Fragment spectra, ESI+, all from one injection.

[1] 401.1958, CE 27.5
strong (>30%): 137.0596 [C8H9O2+] 151.0753 [C9H11O2+] 189.0909 [C12H13O2+] 253.1225 [C17H17O2+ loss of C6H12O4] 285.1118 [C17H17O4+ loss of C6H12O2] 313.1430 [C19H21O4+ loss of C4H8O2]
medium (5-30%): 71.0499 [C4H7O+] 91.0547 [C7H7+] 107.0495 [C7H7O+] 119.0496 [C8H7O+] 129.0699 [C10H9+] 157.0648 [C11H9O+] 161.0596 [C10H9O2+] 163.0753 [C10H11O2+] 165.0699 [C13H9+] 174.0680 175.0756 [C11H11O2+] 178.0774 193.0650 [C14H9O+] 193.1011 [C15H13+] 210.0675 [C14H10O2+•] 221.0599 221.0953 225.0903 [C15H13O2+ loss of C8H16O4] 249.0908 253.0860 [C16H13O3+ loss of C7H16O3] 267.1014 [C17H15O3+ loss of C6H14O3] 281.1170 [C18H17O3+ loss of C5H12O3]
Result: C23H29O6+; most likely C23H28O6 as [M+H]+. No structure assigned.

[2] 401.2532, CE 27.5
strong (>30%): 69.0707 [C5H9+] 79.0549 [C6H7+] 81.0705 [C6H9+] 93.0704 [C7H9+] 95.0860 [C7H11+] 121.1014 [C9H13+] 135.1169 [C10H15+] 139.1118 [C9H15O+] 145.1012 [C11H13+] 163.1118 [C11H15O+] 227.1277 [C12H19O4+ loss of C9H18O3] 245.1382 [C12H21O5+ loss of C9H16O2] 365.2323 [C21H33O5+ loss of 2 H2O]
medium (5-30%): 55.0551 [C4H7+] 67.0551 [C5H7+] 91.0548 [C7H7+] 97.0653 [C6H9O+] 107.0495 [C7H7O+] 107.0859 [C8H11+] 119.0857 [C9H11+] 131.0855 [C10H11+] 149.0957 [C10H13O+] 173.0960 [C12H13O+] 181.1223 [C11H17O2+] 191.1067 [C12H15O2+] 209.1174 [C12H17O3+ loss of C9H20O4] 347.2217 [C21H31O4+ loss of 3 H2O] 383.2440 [C21H35O6+ loss of H2O]
Result: C21H37O7+; most likely C21H36O7 as [M+H]+. No structure assigned.

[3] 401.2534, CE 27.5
strong (>30%): 67.0550 [C5H7+] 69.0706 [C5H9+] 79.0550 [C6H7+] 81.0705 [C6H9+] 85.0290 [C4H5O2+] 91.0551 [C7H7+] 93.0705 [C7H9+] 95.0860 [C7H11+] 105.0705 [C8H9+] 107.0859 [C8H11+] 109.1015 [C8H13+] 119.0859 [C9H11+] 121.1015 [C9H13+] 133.1013 [C10H13+] 135.1170 [C10H15+] 147.1168 [C11H15+] 167.0708 [C9H11O3+] 203.1796 [C15H23+ loss of C6H14O7] 221.1898 [C15H25O+ loss of C6H12O6]
medium (5-30%): 69.0343 [C4H5O+] 71.0500 [C4H7O+] 85.0654 [C5H9O+] 107.0496 [C7H7O+] 123.1169 [C9H15+] 151.0388 [C8H7O3+] 159.1172 [C12H15+] 163.0756 [C10H11O2+] 383.1467
Result: C21H37O7+; most likely C21H36O7 as [M+H]+. No structure assigned.

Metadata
Study organism: Callistemon rigidus
MS platform: Q Exactive
Project: Reference metabolome of Callistemon rigidus, several tissues, redundant spectra removed
